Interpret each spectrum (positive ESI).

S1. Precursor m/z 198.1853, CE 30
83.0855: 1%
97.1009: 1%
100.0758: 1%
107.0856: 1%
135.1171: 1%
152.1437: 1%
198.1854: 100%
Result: Ion formula C12H24NO+; adduct and structure open. (p = 1.00). Eluted at 28 s.
Fragment ions: 83.0855: C6H11+; 97.1009: C7H13+; 100.0758: C5H10NO+; 107.0856: C8H11+; 135.1171: C10H15+; 152.1437: C10H18N+; 198.1854: C12H24NO+ precursor

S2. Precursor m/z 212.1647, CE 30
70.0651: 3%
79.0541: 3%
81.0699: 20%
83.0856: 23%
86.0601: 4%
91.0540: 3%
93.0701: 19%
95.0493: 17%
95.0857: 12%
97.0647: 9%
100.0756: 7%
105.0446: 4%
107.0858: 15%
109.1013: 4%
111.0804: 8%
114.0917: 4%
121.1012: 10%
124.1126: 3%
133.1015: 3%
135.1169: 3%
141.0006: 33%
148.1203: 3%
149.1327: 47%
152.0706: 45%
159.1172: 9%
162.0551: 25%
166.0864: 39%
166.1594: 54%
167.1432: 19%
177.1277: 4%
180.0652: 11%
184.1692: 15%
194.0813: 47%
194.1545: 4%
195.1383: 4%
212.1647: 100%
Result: Ion formula C12H22NO2+; adduct and structure open. (p = 0.99). Eluted at 30 s.
Fragment ions: 70.0651: C4H8N+; 79.0541: C6H7+; 81.0699: C6H9+; 83.0856: C6H11+; 86.0601: C4H8NO+; 91.0540: C7H7+; 93.0701: C7H9+; 95.0493: C6H7O+; 95.0857: C7H11+; 97.0647: C6H9O+; 100.0756: C5H10NO+; 107.0858: C8H11+; 109.1013: C8H13+; 111.0804: C7H11O+; 114.0917: C6H12NO+; 124.1126: C8H14N+; 133.1015: C10H13+; 135.1169: C10H15+; 149.1327: C11H17+; 159.1172: C12H15+; 166.1594: C11H20N+; 167.1432: C11H19O+; 177.1277: C12H17O+; 184.1692: C11H22NO+; 194.1545: C12H20NO+; 195.1383: C12H19O2+; 212.1647: C12H22NO2+ precursor

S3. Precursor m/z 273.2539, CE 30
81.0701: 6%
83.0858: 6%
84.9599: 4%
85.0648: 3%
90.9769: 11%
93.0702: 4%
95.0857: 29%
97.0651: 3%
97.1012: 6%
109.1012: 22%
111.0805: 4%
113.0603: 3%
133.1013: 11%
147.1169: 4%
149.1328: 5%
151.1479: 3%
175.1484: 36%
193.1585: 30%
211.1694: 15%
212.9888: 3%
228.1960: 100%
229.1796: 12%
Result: Ion formula C15H33N2O2+; adduct and structure open. This ion alone may not settle the call. (p = 0.94). Eluted at 34 s.
Fragment ions: 81.0701: C6H9+; 83.0858: C6H11+; 95.0857: C7H11+; 97.1012: C7H13+; 109.1012: C8H13+; 111.0805: C7H11O+; 133.1013: C10H13+; 149.1328: C11H17+; 228.1960: C13H26NO2+

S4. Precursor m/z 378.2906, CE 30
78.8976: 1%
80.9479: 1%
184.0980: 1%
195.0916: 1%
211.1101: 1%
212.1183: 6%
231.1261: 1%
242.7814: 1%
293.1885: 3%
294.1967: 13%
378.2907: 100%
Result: Level 4: C25H36N3+. Eluted at 46 s.
Fragment ions: 195.0916: C13H11N2+; 212.1183: C13H14N3+; 293.1885: C19H23N3+•; 294.1967: C19H24N3+; 378.2907: C25H36N3+ precursor

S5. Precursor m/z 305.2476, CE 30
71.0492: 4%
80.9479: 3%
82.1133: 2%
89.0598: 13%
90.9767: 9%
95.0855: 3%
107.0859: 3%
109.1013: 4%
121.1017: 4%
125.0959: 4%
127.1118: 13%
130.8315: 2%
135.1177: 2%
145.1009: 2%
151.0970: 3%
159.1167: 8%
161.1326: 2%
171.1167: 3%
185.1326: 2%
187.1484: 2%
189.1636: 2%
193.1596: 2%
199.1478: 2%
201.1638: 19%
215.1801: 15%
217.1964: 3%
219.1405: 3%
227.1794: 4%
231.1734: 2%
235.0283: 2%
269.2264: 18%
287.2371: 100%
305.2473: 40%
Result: C20H33O2+; most likely C20H32O2 as [M+H]+. No structure assigned. (p = 0.85). Eluted at 91 s.
Fragment ions: 71.0492: C4H7O+; 109.1013: C8H13+; 125.0959: C8H13O+; 127.1118: C8H15O+; 159.1167: C12H15+; 201.1638: C15H21+; 215.1801: C16H23+; 269.2264: C20H29+; 287.2371: C20H31O+; 305.2473: C20H33O2+ precursor
Structure candidates for C20H32O2 [M+H]+, most likely first: C=C1CCC(C(C)CCC(=O)C(C)C)C(O)C2C(C)=CCC12 8%; C=C1CCC(=O)C(C)CCC2C1CC2(C)CCC(=O)C(C)C 4%; not listed 88%

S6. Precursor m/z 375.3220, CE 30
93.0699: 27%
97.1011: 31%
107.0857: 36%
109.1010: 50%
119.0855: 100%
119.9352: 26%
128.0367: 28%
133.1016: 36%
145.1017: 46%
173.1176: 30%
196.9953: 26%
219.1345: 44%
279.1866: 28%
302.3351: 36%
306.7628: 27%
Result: The ion is best explained as C20H43N2O4+. Eluted at 98 s.
Fragment ions: 93.0699: C7H9+; 97.1011: C7H13+; 107.0857: C8H11+; 109.1010: C8H13+; 119.0855: C9H11+; 133.1016: C10H13+; 145.1017: C11H13+; 173.1176: C9H17O3+; 219.1345: C9H19N2O4+

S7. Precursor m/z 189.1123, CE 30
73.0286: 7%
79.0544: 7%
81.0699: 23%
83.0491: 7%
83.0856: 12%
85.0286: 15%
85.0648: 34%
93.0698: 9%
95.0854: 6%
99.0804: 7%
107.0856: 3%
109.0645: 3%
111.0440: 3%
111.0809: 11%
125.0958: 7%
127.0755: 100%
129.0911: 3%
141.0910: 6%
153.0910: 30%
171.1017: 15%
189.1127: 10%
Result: Ion formula C9H17O4+; adduct and structure open. Possibly formed in the source. (p = 1.00). Eluted at 114 s.
Fragment ions: 73.0286: C3H5O2+; 79.0544: C6H7+; 81.0699: C6H9+; 83.0491: C5H7O+; 83.0856: C6H11+; 85.0286: C4H5O2+; 85.0648: C5H9O+; 93.0698: C7H9+; 95.0854: C7H11+; 99.0804: C6H11O+; 111.0809: C7H11O+; 125.0958: C8H13O+; 127.0755: C7H11O2+; 141.0910: C8H13O2+; 153.0910: C9H13O2+; 171.1017: C9H15O3+; 189.1127: C9H17O4+ precursor

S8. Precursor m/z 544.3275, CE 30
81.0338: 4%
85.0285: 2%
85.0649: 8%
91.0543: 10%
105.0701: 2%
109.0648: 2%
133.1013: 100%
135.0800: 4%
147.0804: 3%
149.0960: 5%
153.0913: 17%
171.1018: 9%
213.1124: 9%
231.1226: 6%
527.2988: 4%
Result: Ion formula C31H46NO7+; adduct and structure open. (p = 0.95). Eluted at 137 s.
Fragment ions: 85.0649: C5H9O+; 91.0543: C7H7+; 133.1013: C10H13+; 149.0960: C10H13O+; 153.0913: C9H13O2+; 171.1018: C9H15O3+; 213.1124: C11H17O4+; 231.1226: C11H19O5+

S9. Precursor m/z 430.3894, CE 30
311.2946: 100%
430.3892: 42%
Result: Ion formula C25H52NO4+; adduct and structure open. (p = 0.92). Eluted at 148 s.
Fragment ions: 311.2946: C20H39O2+; 430.3892: C25H52NO4+ precursor

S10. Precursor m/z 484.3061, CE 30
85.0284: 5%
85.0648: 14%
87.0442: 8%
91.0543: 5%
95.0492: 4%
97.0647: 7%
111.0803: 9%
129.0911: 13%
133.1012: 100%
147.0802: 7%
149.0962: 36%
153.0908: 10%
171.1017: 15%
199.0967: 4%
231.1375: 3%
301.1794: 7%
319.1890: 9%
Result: Ion formula C29H42NO5+; adduct and structure open. (p = 1.00). Eluted at 159 s.
Fragment ions: 85.0284: C4H5O2+; 85.0648: C5H9O+; 87.0442: C4H7O2+; 91.0543: C7H7+; 97.0647: C6H9O+; 111.0803: C7H11O+; 129.0911: C7H13O2+; 133.1012: C10H13+; 147.0802: C10H11O+; 149.0962: C10H13O+; 153.0908: C9H13O2+; 171.1017: C9H15O3+; 301.1794: C19H25O3+

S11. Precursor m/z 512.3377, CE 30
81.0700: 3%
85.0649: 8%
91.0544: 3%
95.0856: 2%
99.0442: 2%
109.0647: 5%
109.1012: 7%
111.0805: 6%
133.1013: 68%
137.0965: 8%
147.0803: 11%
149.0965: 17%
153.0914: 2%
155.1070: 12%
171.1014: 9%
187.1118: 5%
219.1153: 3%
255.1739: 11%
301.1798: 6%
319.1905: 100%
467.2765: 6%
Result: The ion is best explained as C31H46NO5+. Eluted at 163 s.
Fragment ions: 85.0649: C5H9O+; 109.0647: C7H9O+; 109.1012: C8H13+; 111.0805: C7H11O+; 133.1013: C10H13+; 137.0965: C9H13O+; 147.0803: C10H11O+; 149.0965: C10H13O+; 155.1070: C9H15O2+; 171.1014: C9H15O3+; 187.1118: C13H15O+; 255.1739: C18H23O+; 301.1798: C19H25O3+; 319.1905: C19H27O4+

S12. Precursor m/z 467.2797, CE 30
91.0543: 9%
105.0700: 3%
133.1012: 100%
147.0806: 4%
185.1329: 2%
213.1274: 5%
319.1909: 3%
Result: Ion formula probably C29H39O5+. (p = 0.54). Eluted at 172 s.
Fragment ions: 91.0543: C7H7+; 133.1012: C10H13+; 213.1274: C15H17O+
Structure candidates for C29H40O6 [M+H-H2O]+, most likely first: CCCc1ccc(C2OC(C(O)CO)C3OC(c4ccc(CCC)cc4)OC(CCC)C3O2)cc1 23%; not listed 77%

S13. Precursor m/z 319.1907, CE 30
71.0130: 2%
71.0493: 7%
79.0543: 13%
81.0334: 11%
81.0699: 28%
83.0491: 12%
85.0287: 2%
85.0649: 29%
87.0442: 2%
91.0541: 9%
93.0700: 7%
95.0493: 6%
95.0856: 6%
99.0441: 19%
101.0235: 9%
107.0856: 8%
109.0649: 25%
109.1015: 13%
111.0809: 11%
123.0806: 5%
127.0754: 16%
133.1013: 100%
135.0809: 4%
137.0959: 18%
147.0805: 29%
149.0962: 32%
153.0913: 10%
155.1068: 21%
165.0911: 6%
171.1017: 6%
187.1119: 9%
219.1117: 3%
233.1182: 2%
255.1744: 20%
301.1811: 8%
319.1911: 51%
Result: Ion formula C19H27O4+; adduct and structure open. (p = 0.96). Eluted at 173 s.
Fragment ions: 71.0493: C4H7O+; 79.0543: C6H7+; 81.0334: C5H5O+; 81.0699: C6H9+; 83.0491: C5H7O+; 85.0649: C5H9O+; 91.0541: C7H7+; 93.0700: C7H9+; 95.0493: C6H7O+; 95.0856: C7H11+; 99.0441: C5H7O2+; 101.0235: C4H5O3+; 107.0856: C8H11+; 109.0649: C7H9O+; 109.1015: C8H13+; 111.0809: C7H11O+; 123.0806: C8H11O+; 127.0754: C7H11O2+; 133.1013: C10H13+; 135.0809: C9H11O+; 137.0959: C9H13O+; 147.0805: C10H11O+; 149.0962: C10H13O+; 153.0913: C9H13O2+; 155.1068: C9H15O2+; 165.0911: C10H13O2+; 171.1017: C9H15O3+; 187.1119: C13H15O+; 255.1744: C18H23O+; 301.1811: C19H25O3+; 319.1911: C19H27O4+ precursor

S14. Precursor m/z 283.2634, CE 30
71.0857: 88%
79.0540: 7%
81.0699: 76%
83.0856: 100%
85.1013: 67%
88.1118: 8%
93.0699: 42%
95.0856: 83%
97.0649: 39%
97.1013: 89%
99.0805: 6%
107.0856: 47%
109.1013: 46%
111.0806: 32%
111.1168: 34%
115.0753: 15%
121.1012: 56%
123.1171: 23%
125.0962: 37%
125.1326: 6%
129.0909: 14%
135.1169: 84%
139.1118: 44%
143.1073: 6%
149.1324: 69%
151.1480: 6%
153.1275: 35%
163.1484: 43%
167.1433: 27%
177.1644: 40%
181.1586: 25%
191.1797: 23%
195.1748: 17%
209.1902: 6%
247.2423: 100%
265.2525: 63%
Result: Ion formula C18H35O2+; adduct and structure open. (p = 1.00). Eluted at 178 s.
Fragment ions: 71.0857: C5H11+; 79.0540: C6H7+; 81.0699: C6H9+; 83.0856: C6H11+; 85.1013: C6H13+; 93.0699: C7H9+; 95.0856: C7H11+; 97.0649: C6H9O+; 97.1013: C7H13+; 99.0805: C6H11O+; 107.0856: C8H11+; 109.1013: C8H13+; 111.0806: C7H11O+; 111.1168: C8H15+; 115.0753: C6H11O2+; 123.1171: C9H15+; 125.0962: C8H13O+; 125.1326: C9H17+; 129.0909: C7H13O2+; 135.1169: C10H15+; 139.1118: C9H15O+; 143.1073: C8H15O2+; 149.1324: C11H17+; 151.1480: C11H19+; 153.1275: C10H17O+; 167.1433: C11H19O+; 181.1586: C12H21O+; 195.1748: C13H23O+; 209.1902: C14H25O+; 247.2423: C18H31+; 265.2525: C18H33O+

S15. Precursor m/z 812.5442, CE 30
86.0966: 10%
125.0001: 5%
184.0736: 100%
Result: Ion formula C44H79NO10P+; adduct and structure open. Class: Glycerophospholipids. (p = 0.97). Eluted at 194 s.
Fragment ions: 86.0966: C5H12N+; 125.0001: C2H6O4P+; 184.0736: C5H15NO4P+

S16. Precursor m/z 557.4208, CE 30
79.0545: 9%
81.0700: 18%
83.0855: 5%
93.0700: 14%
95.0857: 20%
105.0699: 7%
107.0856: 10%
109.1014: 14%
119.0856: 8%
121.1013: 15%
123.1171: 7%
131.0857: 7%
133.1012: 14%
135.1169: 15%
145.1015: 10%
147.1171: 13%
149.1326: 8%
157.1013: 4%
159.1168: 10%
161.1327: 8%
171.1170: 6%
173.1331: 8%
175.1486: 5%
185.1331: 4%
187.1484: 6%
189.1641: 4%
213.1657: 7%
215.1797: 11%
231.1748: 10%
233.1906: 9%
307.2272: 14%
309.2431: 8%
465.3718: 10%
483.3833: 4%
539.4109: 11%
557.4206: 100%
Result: Ion formula C35H57O5+; adduct and structure open. (p = 0.98). Eluted at 212 s.
Fragment ions: 79.0545: C6H7+; 81.0700: C6H9+; 83.0855: C6H11+; 93.0700: C7H9+; 95.0857: C7H11+; 105.0699: C8H9+; 107.0856: C8H11+; 109.1014: C8H13+; 119.0856: C9H11+; 123.1171: C9H15+; 131.0857: C10H11+; 133.1012: C10H13+; 135.1169: C10H15+; 145.1015: C11H13+; 147.1171: C11H15+; 149.1326: C11H17+; 157.1013: C12H13+; 159.1168: C12H15+; 161.1327: C12H17+; 171.1170: C13H15+; 173.1331: C13H17+; 175.1486: C13H19+; 185.1331: C14H17+; 187.1484: C14H19+; 189.1641: C14H21+; 215.1797: C16H23+; 231.1748: C16H23O+; 233.1906: C16H25O+; 307.2272: C19H31O3+; 309.2431: C19H33O3+; 465.3718: C32H49O2+; 483.3833: C32H51O3+; 539.4109: C35H55O4+; 557.4206: C35H57O5+ precursor

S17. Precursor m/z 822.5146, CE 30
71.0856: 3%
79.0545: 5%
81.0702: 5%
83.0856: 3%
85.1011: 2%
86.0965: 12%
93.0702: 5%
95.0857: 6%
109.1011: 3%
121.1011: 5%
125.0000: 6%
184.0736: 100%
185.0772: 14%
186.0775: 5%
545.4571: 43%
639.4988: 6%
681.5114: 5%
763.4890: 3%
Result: The ion is best explained as C41H77NO13P+. Eluted at 220 s.
Fragment ions: 79.0545: C6H7+; 81.0702: C6H9+; 86.0965: C5H12N+; 93.0702: C7H9+; 95.0857: C7H11+; 125.0000: C2H6O4P+; 184.0736: C5H15NO4P+; 545.4571: C35H61O4+

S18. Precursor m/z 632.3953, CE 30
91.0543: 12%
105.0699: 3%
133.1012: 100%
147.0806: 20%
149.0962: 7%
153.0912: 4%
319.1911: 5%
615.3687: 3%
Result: The ion is best explained as C39H54NO6+. Eluted at 228 s.
Fragment ions: 91.0543: C7H7+; 133.1012: C10H13+; 147.0806: C10H11O+; 149.0962: C10H13O+; 153.0912: C9H13O2+; 319.1911: C19H27O4+

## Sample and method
Species: Arabidopsis thaliana
Mass spectrometer: Thermo Q Exactive HF hybrid Orbitrap
Sample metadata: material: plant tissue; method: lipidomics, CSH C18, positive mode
Data set: Arabidopsis Nit1 knockout metabolomics
